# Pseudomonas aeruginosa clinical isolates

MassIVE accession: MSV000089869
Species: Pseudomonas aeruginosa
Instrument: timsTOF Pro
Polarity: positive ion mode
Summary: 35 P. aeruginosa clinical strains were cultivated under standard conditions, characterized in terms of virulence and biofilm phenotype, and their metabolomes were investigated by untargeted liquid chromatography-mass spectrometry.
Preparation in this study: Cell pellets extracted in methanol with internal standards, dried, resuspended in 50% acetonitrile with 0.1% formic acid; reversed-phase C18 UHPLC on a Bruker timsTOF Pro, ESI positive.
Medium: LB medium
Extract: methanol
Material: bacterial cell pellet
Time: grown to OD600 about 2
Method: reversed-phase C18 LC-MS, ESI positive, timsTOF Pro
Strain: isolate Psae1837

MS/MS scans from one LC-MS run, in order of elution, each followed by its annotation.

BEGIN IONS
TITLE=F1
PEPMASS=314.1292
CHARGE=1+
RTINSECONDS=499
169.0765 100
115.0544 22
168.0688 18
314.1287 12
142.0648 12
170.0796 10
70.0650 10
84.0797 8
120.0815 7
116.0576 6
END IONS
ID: Best formula C20H15N3O as [M+H]+; not identified further.
Peak formulas, by exact mass: 314.1287 C20H16N3O+ (precursor); 169.0765 C11H9N2+ loss of C9H7NO; 168.0688 C11H8N2+•; 142.0648 C10H8N+ loss of C10H8N2O; 120.0815 C8H10N+ loss of C12H6N2O; 115.0544 C9H7+ loss of C11H9N3O; 70.0650 C4H8N+

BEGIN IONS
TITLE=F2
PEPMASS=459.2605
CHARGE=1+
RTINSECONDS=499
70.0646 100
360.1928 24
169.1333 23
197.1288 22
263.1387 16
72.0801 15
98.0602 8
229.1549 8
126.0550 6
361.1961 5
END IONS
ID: C24H35N4O5+; most likely C24H34N4O5 as [M+H]+. No structure assigned. Class: Polypeptides. (p = 0.98).
Ranked candidates for C24H34N4O5 [M+H]+: 0.21 CC(C)C(N)C(=O)N1CCCC1C(=O)N1CCCC1C(=O)NC(Cc1ccccc1)C(=O)O (in silico); 0.79 something else
Peak formulas, by exact mass: 360.1928 C19H26N3O4+ loss of C5H9NO; 263.1387 C14H19N2O3+ loss of C10H16N2O2; 229.1549 C11H21N2O3+; 197.1288 C10H17N2O2+; 169.1333 C9H17N2O+; 126.0550 C6H8NO2+; 98.0602 C5H8NO+; 72.0801 C4H10N+; 70.0646 C4H8N+

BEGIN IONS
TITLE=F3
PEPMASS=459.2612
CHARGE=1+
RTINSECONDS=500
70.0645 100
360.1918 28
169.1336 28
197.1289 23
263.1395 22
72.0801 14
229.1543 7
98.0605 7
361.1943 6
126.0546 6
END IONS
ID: C24H35N4O5+; most likely C24H34N4O5 as [M+H]+. No structure assigned. Class: Polypeptides. (p = 0.99).
Ranked candidates for C24H34N4O5 [M+H]+: 0.22 CC(C)C(N)C(=O)N1CCCC1C(=O)N1CCCC1C(=O)NC(Cc1ccccc1)C(=O)O (in silico); 0.78 something else
Peak formulas, by exact mass: 360.1918 C19H26N3O4+ loss of C5H9NO; 263.1395 C14H19N2O3+ loss of C10H16N2O2; 229.1543 C11H21N2O3+; 197.1289 C10H17N2O2+; 169.1336 C9H17N2O+; 126.0546 C6H8NO2+; 98.0605 C5H8NO+; 72.0801 C4H10N+; 70.0645 C4H8N+

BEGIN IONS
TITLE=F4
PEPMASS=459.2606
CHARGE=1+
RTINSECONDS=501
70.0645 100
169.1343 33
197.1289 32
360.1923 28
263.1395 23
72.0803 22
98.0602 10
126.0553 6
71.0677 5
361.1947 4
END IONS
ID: C24H35N4O5+; most likely C24H34N4O5 as [M+H]+. No structure assigned. Class: Polypeptides. (p = 0.99).
Ranked candidates for C24H34N4O5 [M+H]+: 0.22 CC(C)C(N)C(=O)N1CCCC1C(=O)N1CCCC1C(=O)NC(Cc1ccccc1)C(=O)O (in silico); 0.78 something else
Peak formulas, by exact mass: 360.1923 C19H26N3O4+ loss of C5H9NO; 263.1395 C14H19N2O3+ loss of C10H16N2O2; 197.1289 C10H17N2O2+; 169.1343 C9H17N2O+; 126.0553 C6H8NO2+; 98.0602 C5H8NO+; 72.0803 C4H10N+; 70.0645 C4H8N+

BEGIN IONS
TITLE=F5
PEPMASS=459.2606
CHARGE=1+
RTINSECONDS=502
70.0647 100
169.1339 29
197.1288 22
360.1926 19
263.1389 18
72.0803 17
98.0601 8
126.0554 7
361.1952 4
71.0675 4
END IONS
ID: C24H35N4O5+; most likely C24H34N4O5 as [M+H]+. No structure assigned. Class: Polypeptides. (p = 0.99).
Ranked candidates for C24H34N4O5 [M+H]+: 0.22 CC(C)C(N)C(=O)N1CCCC1C(=O)N1CCCC1C(=O)NC(Cc1ccccc1)C(=O)O (in silico); 0.78 something else
Peak formulas, by exact mass: 360.1926 C19H26N3O4+ loss of C5H9NO; 263.1389 C14H19N2O3+ loss of C10H16N2O2; 197.1288 C10H17N2O2+; 169.1339 C9H17N2O+; 126.0554 C6H8NO2+; 98.0601 C5H8NO+; 72.0803 C4H10N+; 70.0647 C4H8N+

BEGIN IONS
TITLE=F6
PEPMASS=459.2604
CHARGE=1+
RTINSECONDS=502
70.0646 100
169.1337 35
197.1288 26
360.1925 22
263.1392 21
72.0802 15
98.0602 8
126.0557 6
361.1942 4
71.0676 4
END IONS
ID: C24H35N4O5+; most likely C24H34N4O5 as [M+H]+. No structure assigned. Class: Polypeptides. (p = 0.99).
Ranked candidates for C24H34N4O5 [M+H]+: 0.22 CC(C)C(N)C(=O)N1CCCC1C(=O)N1CCCC1C(=O)NC(Cc1ccccc1)C(=O)O (in silico); 0.78 something else
Peak formulas, by exact mass: 360.1925 C19H26N3O4+ loss of C5H9NO; 263.1392 C14H19N2O3+ loss of C10H16N2O2; 197.1288 C10H17N2O2+; 169.1337 C9H17N2O+; 126.0557 C6H8NO2+; 98.0602 C5H8NO+; 72.0802 C4H10N+; 70.0646 C4H8N+

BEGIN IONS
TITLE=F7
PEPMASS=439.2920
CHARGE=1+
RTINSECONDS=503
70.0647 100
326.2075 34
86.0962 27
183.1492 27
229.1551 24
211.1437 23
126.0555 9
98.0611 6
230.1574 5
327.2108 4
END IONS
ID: C22H39N4O5+; most likely C22H38N4O5 as [M+H]+. No structure assigned. Class: Polypeptides. (p = 0.99).
Ranked candidates for C22H38N4O5 [M+H]+: 0.04 CC(C)CC(N)C(=O)N1CCCC1C(=O)N1CCCC1C(=O)NC(CC(C)C)C(=O)O; 0.04 CCC(C)C(NC(=O)C1CCCN1C(=O)C1CCCN1C(=O)C(N)CC(C)C)C(=O)O (in silico); 0.03 CCC(C)C(N)C(=O)N1CCCC1C(=O)N1CCCC1C(=O)NC(C(=O)O)C(C)CC (in silico); 0.03 CCC(C)C(N)C(=O)N1CCCC1C(=O)N1CCCC1C(=O)NC(CC(C)C)C(=O)O (in silico); 0.86 something else
Peak formulas, by exact mass: 326.2075 C16H28N3O4+ loss of C6H11NO; 229.1551 C11H21N2O3+; 211.1437 C11H19N2O2+; 183.1492 C10H19N2O+; 126.0555 C6H8NO2+; 98.0611 C5H8NO+; 86.0962 C5H12N+; 70.0647 C4H8N+

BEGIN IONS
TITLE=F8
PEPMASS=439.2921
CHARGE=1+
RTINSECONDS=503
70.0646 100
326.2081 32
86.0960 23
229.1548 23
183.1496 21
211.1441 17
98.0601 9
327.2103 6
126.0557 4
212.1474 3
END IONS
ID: C22H39N4O5+; most likely C22H38N4O5 as [M+H]+. No structure assigned. Class: Polypeptides. (p = 0.99).
Ranked candidates for C22H38N4O5 [M+H]+: 0.04 CC(C)CC(N)C(=O)N1CCCC1C(=O)N1CCCC1C(=O)NC(CC(C)C)C(=O)O; 0.04 CCC(C)C(NC(=O)C1CCCN1C(=O)C1CCCN1C(=O)C(N)CC(C)C)C(=O)O (in silico); 0.03 CCC(C)C(N)C(=O)N1CCCC1C(=O)N1CCCC1C(=O)NC(C(=O)O)C(C)CC (in silico); 0.03 CCC(C)C(N)C(=O)N1CCCC1C(=O)N1CCCC1C(=O)NC(CC(C)C)C(=O)O (in silico); 0.86 something else
Peak formulas, by exact mass: 326.2081 C16H28N3O4+ loss of C6H11NO; 229.1548 C11H21N2O3+; 211.1441 C11H19N2O2+; 183.1496 C10H19N2O+; 126.0557 C6H8NO2+; 98.0601 C5H8NO+; 86.0960 C5H12N+; 70.0646 C4H8N+

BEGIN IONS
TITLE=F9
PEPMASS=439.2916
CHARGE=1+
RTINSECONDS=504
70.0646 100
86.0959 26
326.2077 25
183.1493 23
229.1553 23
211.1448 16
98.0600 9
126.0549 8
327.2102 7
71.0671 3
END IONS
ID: C22H39N4O5+; most likely C22H38N4O5 as [M+H]+. No structure assigned. Class: Polypeptides. (p = 1.00).
Ranked candidates for C22H38N4O5 [M+H]+: 0.04 CC(C)CC(N)C(=O)N1CCCC1C(=O)N1CCCC1C(=O)NC(CC(C)C)C(=O)O; 0.04 CCC(C)C(NC(=O)C1CCCN1C(=O)C1CCCN1C(=O)C(N)CC(C)C)C(=O)O (in silico); 0.03 CCC(C)C(N)C(=O)N1CCCC1C(=O)N1CCCC1C(=O)NC(C(=O)O)C(C)CC (in silico); 0.03 CCC(C)C(N)C(=O)N1CCCC1C(=O)N1CCCC1C(=O)NC(CC(C)C)C(=O)O (in silico); 0.86 something else
Peak formulas, by exact mass: 326.2077 C16H28N3O4+ loss of C6H11NO; 229.1553 C11H21N2O3+; 211.1448 C11H19N2O2+; 183.1493 C10H19N2O+; 126.0549 C6H8NO2+; 98.0600 C5H8NO+; 86.0959 C5H12N+; 70.0646 C4H8N+

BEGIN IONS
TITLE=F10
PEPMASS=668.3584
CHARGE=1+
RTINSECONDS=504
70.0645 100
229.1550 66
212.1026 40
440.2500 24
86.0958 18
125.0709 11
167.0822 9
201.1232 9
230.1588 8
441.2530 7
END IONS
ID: C30H50N7O10+; most likely C30H49N7O10 as [M+H]+. No structure assigned. (p = 0.96).
Peak formulas, by exact mass: 229.1550 C11H21N2O3+; 212.1026 C9H14N3O3+; 201.1232 C9H17N2O3+; 167.0822 C8H11N2O2+; 125.0709 C6H9N2O+; 86.0958 C5H12N+; 70.0645 C4H8N+

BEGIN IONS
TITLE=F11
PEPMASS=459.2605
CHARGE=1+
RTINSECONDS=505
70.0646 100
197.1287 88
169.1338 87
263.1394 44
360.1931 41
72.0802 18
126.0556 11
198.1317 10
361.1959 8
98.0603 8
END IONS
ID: C24H35N4O5+; most likely C24H34N4O5 as [M+H]+. No structure assigned. Class: Polypeptides. (p = 1.00).
Ranked candidates for C24H34N4O5 [M+H]+: 0.22 CC(C)C(N)C(=O)N1CCCC1C(=O)N1CCCC1C(=O)NC(Cc1ccccc1)C(=O)O (in silico); 0.78 something else
Peak formulas, by exact mass: 360.1931 C19H26N3O4+ loss of C5H9NO; 263.1394 C14H19N2O3+ loss of C10H16N2O2; 197.1287 C10H17N2O2+; 169.1338 C9H17N2O+; 126.0556 C6H8NO2+; 98.0603 C5H8NO+; 72.0802 C4H10N+; 70.0646 C4H8N+

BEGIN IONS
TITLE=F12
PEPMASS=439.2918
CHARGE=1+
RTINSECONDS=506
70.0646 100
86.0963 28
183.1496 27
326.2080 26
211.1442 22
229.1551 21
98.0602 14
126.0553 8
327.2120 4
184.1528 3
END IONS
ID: C22H39N4O5+; most likely C22H38N4O5 as [M+H]+. No structure assigned. Class: Polypeptides. (p = 1.00).
Ranked candidates for C22H38N4O5 [M+H]+: 0.04 CC(C)CC(N)C(=O)N1CCCC1C(=O)N1CCCC1C(=O)NC(CC(C)C)C(=O)O; 0.04 CCC(C)C(NC(=O)C1CCCN1C(=O)C1CCCN1C(=O)C(N)CC(C)C)C(=O)O (in silico); 0.03 CCC(C)C(N)C(=O)N1CCCC1C(=O)N1CCCC1C(=O)NC(C(=O)O)C(C)CC (in silico); 0.03 CCC(C)C(N)C(=O)N1CCCC1C(=O)N1CCCC1C(=O)NC(CC(C)C)C(=O)O (in silico); 0.86 something else
Peak formulas, by exact mass: 326.2080 C16H28N3O4+ loss of C6H11NO; 229.1551 C11H21N2O3+; 211.1442 C11H19N2O2+; 183.1496 C10H19N2O+; 126.0553 C6H8NO2+; 98.0602 C5H8NO+; 86.0963 C5H12N+; 70.0646 C4H8N+

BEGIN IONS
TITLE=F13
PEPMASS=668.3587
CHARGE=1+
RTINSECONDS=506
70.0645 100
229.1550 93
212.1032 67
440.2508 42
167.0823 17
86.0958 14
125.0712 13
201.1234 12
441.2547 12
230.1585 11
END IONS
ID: C30H50N7O10+; most likely C30H49N7O10 as [M+H]+. No structure assigned. (p = 0.98).
Peak formulas, by exact mass: 229.1550 C11H21N2O3+; 212.1032 C9H14N3O3+; 201.1234 C9H17N2O3+; 167.0823 C8H11N2O2+; 125.0712 C6H9N2O+; 86.0958 C5H12N+; 70.0645 C4H8N+

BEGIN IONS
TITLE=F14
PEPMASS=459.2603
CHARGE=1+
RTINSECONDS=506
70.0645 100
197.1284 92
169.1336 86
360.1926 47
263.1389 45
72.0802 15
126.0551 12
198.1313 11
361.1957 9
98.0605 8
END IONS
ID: C24H35N4O5+; most likely C24H34N4O5 as [M+H]+. No structure assigned. Class: Polypeptides. (p = 1.00).
Ranked candidates for C24H34N4O5 [M+H]+: 0.22 CC(C)C(N)C(=O)N1CCCC1C(=O)N1CCCC1C(=O)NC(Cc1ccccc1)C(=O)O (in silico); 0.78 something else
Peak formulas, by exact mass: 360.1926 C19H26N3O4+ loss of C5H9NO; 263.1389 C14H19N2O3+ loss of C10H16N2O2; 197.1284 C10H17N2O2+; 169.1336 C9H17N2O+; 126.0551 C6H8NO2+; 98.0605 C5H8NO+; 72.0802 C4H10N+; 70.0645 C4H8N+

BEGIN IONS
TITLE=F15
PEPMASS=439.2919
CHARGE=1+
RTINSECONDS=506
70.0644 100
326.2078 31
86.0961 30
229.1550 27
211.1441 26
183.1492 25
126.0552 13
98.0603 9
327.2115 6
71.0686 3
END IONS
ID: C22H39N4O5+; most likely C22H38N4O5 as [M+H]+. No structure assigned. Class: Polypeptides. (p = 1.00).
Ranked candidates for C22H38N4O5 [M+H]+: 0.04 CC(C)CC(N)C(=O)N1CCCC1C(=O)N1CCCC1C(=O)NC(CC(C)C)C(=O)O; 0.04 CCC(C)C(NC(=O)C1CCCN1C(=O)C1CCCN1C(=O)C(N)CC(C)C)C(=O)O (in silico); 0.03 CCC(C)C(N)C(=O)N1CCCC1C(=O)N1CCCC1C(=O)NC(C(=O)O)C(C)CC (in silico); 0.03 CCC(C)C(N)C(=O)N1CCCC1C(=O)N1CCCC1C(=O)NC(CC(C)C)C(=O)O (in silico); 0.86 something else
Peak formulas, by exact mass: 326.2078 C16H28N3O4+ loss of C6H11NO; 229.1550 C11H21N2O3+; 211.1441 C11H19N2O2+; 183.1492 C10H19N2O+; 126.0552 C6H8NO2+; 98.0603 C5H8NO+; 86.0961 C5H12N+; 70.0644 C4H8N+

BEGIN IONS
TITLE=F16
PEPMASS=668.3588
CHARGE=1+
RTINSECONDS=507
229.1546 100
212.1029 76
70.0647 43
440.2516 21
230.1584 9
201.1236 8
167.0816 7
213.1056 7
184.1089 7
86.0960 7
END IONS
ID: C30H50N7O10+; most likely C30H49N7O10 as [M+H]+. No structure assigned. (p = 0.99).
Peak formulas, by exact mass: 229.1546 C11H21N2O3+; 212.1029 C9H14N3O3+; 201.1236 C9H17N2O3+; 184.1089 C8H14N3O2+; 167.0816 C8H11N2O2+; 86.0960 C5H12N+; 70.0647 C4H8N+

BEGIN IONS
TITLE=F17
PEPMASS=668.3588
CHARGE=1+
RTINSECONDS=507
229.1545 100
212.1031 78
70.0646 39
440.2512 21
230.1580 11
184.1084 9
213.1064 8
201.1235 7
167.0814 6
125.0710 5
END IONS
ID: C30H50N7O10+; most likely C30H49N7O10 as [M+H]+. No structure assigned. (p = 0.99).
Peak formulas, by exact mass: 229.1545 C11H21N2O3+; 212.1031 C9H14N3O3+; 201.1235 C9H17N2O3+; 184.1084 C8H14N3O2+; 167.0814 C8H11N2O2+; 125.0710 C6H9N2O+; 70.0646 C4H8N+

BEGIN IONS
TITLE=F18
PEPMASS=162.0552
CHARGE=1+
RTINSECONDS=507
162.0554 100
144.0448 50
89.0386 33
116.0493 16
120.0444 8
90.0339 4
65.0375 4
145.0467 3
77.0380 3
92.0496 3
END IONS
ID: C9H8NO2+; most likely C9H7NO2 as [M+H]+. No structure assigned. Class: Quinolines and derivatives. (p = 0.97).
Peak formulas, by exact mass: 162.0554 C9H8NO2+ (precursor); 144.0448 C9H6NO+ loss of H2O; 120.0444 C7H6NO+ loss of C2H2O; 116.0493 C8H6N+ loss of CH2O2; 92.0496 C6H6N+ loss of C3H2O2; 90.0339 C6H4N+ loss of C3H4O2; 89.0386 C7H5+ loss of C2H3NO2; 77.0380 C6H5+ loss of C3H3NO2

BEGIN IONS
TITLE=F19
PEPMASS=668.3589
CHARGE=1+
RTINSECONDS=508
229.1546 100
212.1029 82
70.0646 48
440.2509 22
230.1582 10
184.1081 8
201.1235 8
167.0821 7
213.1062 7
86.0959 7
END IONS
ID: C30H50N7O10+; most likely C30H49N7O10 as [M+H]+. No structure assigned. (p = 0.99).
Peak formulas, by exact mass: 229.1546 C11H21N2O3+; 212.1029 C9H14N3O3+; 201.1235 C9H17N2O3+; 184.1081 C8H14N3O2+; 167.0821 C8H11N2O2+; 86.0959 C5H12N+; 70.0646 C4H8N+

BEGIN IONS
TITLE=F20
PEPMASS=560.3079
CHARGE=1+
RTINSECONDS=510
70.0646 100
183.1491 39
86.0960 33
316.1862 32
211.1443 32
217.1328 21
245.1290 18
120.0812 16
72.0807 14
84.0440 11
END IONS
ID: C28H42N5O7+; most likely C28H41N5O7 as [M+H]+. No structure assigned. Class: Polypeptides. (p = 0.97).
Ranked candidates for C28H41N5O7 [M+H]+: 0.19 CCC(C)C(NC(=O)C1CCCN1C(=O)C(Cc1ccccc1)NC(=O)C1CCCN1)C(=O)NC(CO)C(=O)O (in silico); 0.81 something else
Peak formulas, by exact mass: 316.1862 C14H26N3O5+; 245.1290 C14H17N2O2+; 217.1328 C11H15N5+•; 211.1443 C11H19N2O2+; 183.1491 C10H19N2O+; 120.0812 C8H10N+; 86.0960 C5H12N+; 84.0440 C4H6NO+; 72.0807 C4H10N+; 70.0646 C4H8N+

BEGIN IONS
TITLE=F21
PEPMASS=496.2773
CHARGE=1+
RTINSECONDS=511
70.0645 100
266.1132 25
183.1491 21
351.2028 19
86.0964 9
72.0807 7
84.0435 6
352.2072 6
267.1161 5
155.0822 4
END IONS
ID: C23H38N5O7+; most likely C23H37N5O7 as [M+H]+. No structure assigned. Class: Polypeptides. (p = 0.91).
Ranked candidates for C23H37N5O7 [M+H]+: 0.08 CCC(C)C(NC(=O)C1CCCN1C(=O)CNC(=O)C1CCC(=O)N1)C(=O)NC(C(=O)O)C(C)C (in silico); 0.06 CC(C)CC(NC(=O)C1CCCN1C(=O)CNC(=O)C1CCC(=O)N1)C(=O)NC(C(=O)O)C(C)C (in silico); 0.86 something else
Peak formulas, by exact mass: 351.2028 C17H27N4O4+ loss of C6H11NO3; 266.1132 C12H16N3O4+; 183.1491 C10H19N2O+; 155.0822 C7H11N2O2+; 86.0964 C5H12N+; 72.0807 C4H10N+; 70.0645 C4H8N+

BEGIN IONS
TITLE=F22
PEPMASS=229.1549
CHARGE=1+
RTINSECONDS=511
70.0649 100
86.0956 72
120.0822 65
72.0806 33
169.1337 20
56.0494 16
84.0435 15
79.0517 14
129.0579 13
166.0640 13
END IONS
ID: The ion is C11H21N2O3+. Class: Carboxylic acids and derivatives. Possibly formed in the source. (p = 0.93).
Peak formulas, by exact mass: 169.1337 C9H17N2O+ loss of C2H4O2; 129.0579 C9H7N+•; 86.0956 C5H12N+ loss of C6H9NO3; 84.0435 C4H6NO+ loss of C7H15NO2; 72.0806 C4H10N+ loss of C7H11NO3; 70.0649 C4H8N+ loss of C7H13NO3; 56.0494 C3H6N+ loss of C8H15NO3

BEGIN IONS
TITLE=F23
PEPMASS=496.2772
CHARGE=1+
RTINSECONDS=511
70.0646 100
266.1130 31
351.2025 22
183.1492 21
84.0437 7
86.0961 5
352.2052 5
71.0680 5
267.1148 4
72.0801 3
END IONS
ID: C23H38N5O7+; most likely C23H37N5O7 as [M+H]+. No structure assigned. Class: Polypeptides. (p = 0.93).
Ranked candidates for C23H37N5O7 [M+H]+: 0.08 CCC(C)C(NC(=O)C1CCCN1C(=O)CNC(=O)C1CCC(=O)N1)C(=O)NC(C(=O)O)C(C)C (in silico); 0.06 CC(C)CC(NC(=O)C1CCCN1C(=O)CNC(=O)C1CCC(=O)N1)C(=O)NC(C(=O)O)C(C)C (in silico); 0.86 something else
Peak formulas, by exact mass: 351.2025 C17H27N4O4+ loss of C6H11NO3; 266.1130 C12H16N3O4+; 183.1492 C10H19N2O+; 86.0961 C5H12N+; 84.0437 C4H6NO+; 70.0646 C4H8N+

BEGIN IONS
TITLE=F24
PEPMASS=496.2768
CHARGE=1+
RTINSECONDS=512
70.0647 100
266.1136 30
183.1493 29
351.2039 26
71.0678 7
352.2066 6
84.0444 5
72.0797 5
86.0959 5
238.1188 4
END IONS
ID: C23H38N5O7+; most likely C23H37N5O7 as [M+H]+. No structure assigned. Class: Polypeptides. (p = 0.93).
Ranked candidates for C23H37N5O7 [M+H]+: 0.08 CCC(C)C(NC(=O)C1CCCN1C(=O)CNC(=O)C1CCC(=O)N1)C(=O)NC(C(=O)O)C(C)C (in silico); 0.06 CC(C)CC(NC(=O)C1CCCN1C(=O)CNC(=O)C1CCC(=O)N1)C(=O)NC(C(=O)O)C(C)C (in silico); 0.86 something else
Peak formulas, by exact mass: 351.2039 C17H27N4O4+ loss of C6H11NO3; 266.1136 C12H16N3O4+; 238.1188 C11H16N3O3+; 183.1493 C10H19N2O+; 86.0959 C5H12N+; 84.0444 C4H6NO+; 70.0647 C4H8N+

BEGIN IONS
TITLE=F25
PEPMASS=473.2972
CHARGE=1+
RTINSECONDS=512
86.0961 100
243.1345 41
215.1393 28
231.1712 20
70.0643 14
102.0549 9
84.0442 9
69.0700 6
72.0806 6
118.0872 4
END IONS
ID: The ion is C22H41N4O7+. (p = 1.00).
Peak formulas, by exact mass: 243.1345 C11H19N2O4+; 231.1712 C11H23N2O3+; 215.1393 C10H19N2O3+; 118.0872 C5H12NO2+; 102.0549 C4H8NO2+; 86.0961 C5H12N+; 84.0442 C4H6NO+; 72.0806 C4H10N+; 70.0643 C4H8N+; 69.0700 C5H9+

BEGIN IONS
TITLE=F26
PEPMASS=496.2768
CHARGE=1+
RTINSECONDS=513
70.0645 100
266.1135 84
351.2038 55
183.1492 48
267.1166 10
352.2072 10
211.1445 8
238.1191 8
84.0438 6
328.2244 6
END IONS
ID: C23H38N5O7+; most likely C23H37N5O7 as [M+H]+. No structure assigned. Class: Polypeptides. (p = 0.93).
Ranked candidates for C23H37N5O7 [M+H]+: 0.08 CCC(C)C(NC(=O)C1CCCN1C(=O)CNC(=O)C1CCC(=O)N1)C(=O)NC(C(=O)O)C(C)C (in silico); 0.06 CC(C)CC(NC(=O)C1CCCN1C(=O)CNC(=O)C1CCC(=O)N1)C(=O)NC(C(=O)O)C(C)C (in silico); 0.86 something else
Peak formulas, by exact mass: 351.2038 C17H27N4O4+ loss of C6H11NO3; 328.2244 C16H30N3O4+ loss of C7H8N2O3; 266.1135 C12H16N3O4+; 238.1191 C11H16N3O3+; 211.1445 C11H19N2O2+; 183.1492 C10H19N2O+; 84.0438 C4H6NO+; 70.0645 C4H8N+

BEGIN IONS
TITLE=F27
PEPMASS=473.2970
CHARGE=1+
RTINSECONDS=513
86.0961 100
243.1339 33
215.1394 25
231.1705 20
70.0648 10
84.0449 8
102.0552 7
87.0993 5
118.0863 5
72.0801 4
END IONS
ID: The ion is C22H41N4O7+. (p = 1.00).
Peak formulas, by exact mass: 243.1339 C11H19N2O4+; 231.1705 C11H23N2O3+; 215.1394 C10H19N2O3+; 118.0863 C5H12NO2+; 102.0552 C4H8NO2+; 86.0961 C5H12N+; 84.0449 C4H6NO+; 72.0801 C4H10N+; 70.0648 C4H8N+

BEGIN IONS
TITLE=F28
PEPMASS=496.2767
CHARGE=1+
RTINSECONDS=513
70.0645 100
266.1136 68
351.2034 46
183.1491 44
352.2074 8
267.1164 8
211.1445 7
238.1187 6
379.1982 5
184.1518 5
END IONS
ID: C23H38N5O7+; most likely C23H37N5O7 as [M+H]+. No structure assigned. Class: Polypeptides. (p = 0.93).
Ranked candidates for C23H37N5O7 [M+H]+: 0.08 CCC(C)C(NC(=O)C1CCCN1C(=O)CNC(=O)C1CCC(=O)N1)C(=O)NC(C(=O)O)C(C)C (in silico); 0.06 CC(C)CC(NC(=O)C1CCCN1C(=O)CNC(=O)C1CCC(=O)N1)C(=O)NC(C(=O)O)C(C)C (in silico); 0.86 something else
Peak formulas, by exact mass: 379.1982 C18H27N4O5+ loss of C5H11NO2; 351.2034 C17H27N4O4+ loss of C6H11NO3; 266.1136 C12H16N3O4+; 238.1187 C11H16N3O3+; 211.1445 C11H19N2O2+; 183.1491 C10H19N2O+; 70.0645 C4H8N+

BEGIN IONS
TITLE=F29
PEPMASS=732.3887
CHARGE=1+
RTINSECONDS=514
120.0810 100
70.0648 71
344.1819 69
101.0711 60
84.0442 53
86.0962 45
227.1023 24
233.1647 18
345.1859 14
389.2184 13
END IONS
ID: C35H54N7O10+; most likely C35H53N7O10 as [M+H]+. No structure assigned. Class: Carboxylic acids and derivatives. (p = 0.93).
Ranked candidates for C35H53N7O10 [M+H]+: 0.19 CC(C)CC(NC(=O)C(N)Cc1ccccc1)C(=O)NC(CCC(N)=O)C(=O)N1CCCC1C(=O)NC(CCC(=O)O)C(=O)NC(C(=O)O)C(C)C (in silico); 0.81 something else
Peak formulas, by exact mass: 233.1647 C14H21N2O+; 227.1023 C10H15N2O4+; 120.0810 C8H10N+; 101.0711 C4H9N2O+; 86.0962 C5H12N+; 84.0442 C4H6NO+; 70.0648 C4H8N+

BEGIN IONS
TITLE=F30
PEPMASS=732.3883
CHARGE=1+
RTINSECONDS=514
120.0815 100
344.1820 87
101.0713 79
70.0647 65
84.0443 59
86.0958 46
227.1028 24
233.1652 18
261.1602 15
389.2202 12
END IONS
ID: C35H54N7O10+; most likely C35H53N7O10 as [M+H]+. No structure assigned. Class: Carboxylic acids and derivatives. (p = 0.93).
Ranked candidates for C35H53N7O10 [M+H]+: 0.19 CC(C)CC(NC(=O)C(N)Cc1ccccc1)C(=O)NC(CCC(N)=O)C(=O)N1CCCC1C(=O)NC(CCC(=O)O)C(=O)NC(C(=O)O)C(C)C (in silico); 0.81 something else
Peak formulas, by exact mass: 261.1602 C15H21N2O2+; 233.1652 C14H21N2O+; 227.1028 C10H15N2O4+; 120.0815 C8H10N+; 101.0713 C4H9N2O+; 86.0958 C5H12N+; 84.0443 C4H6NO+; 70.0647 C4H8N+
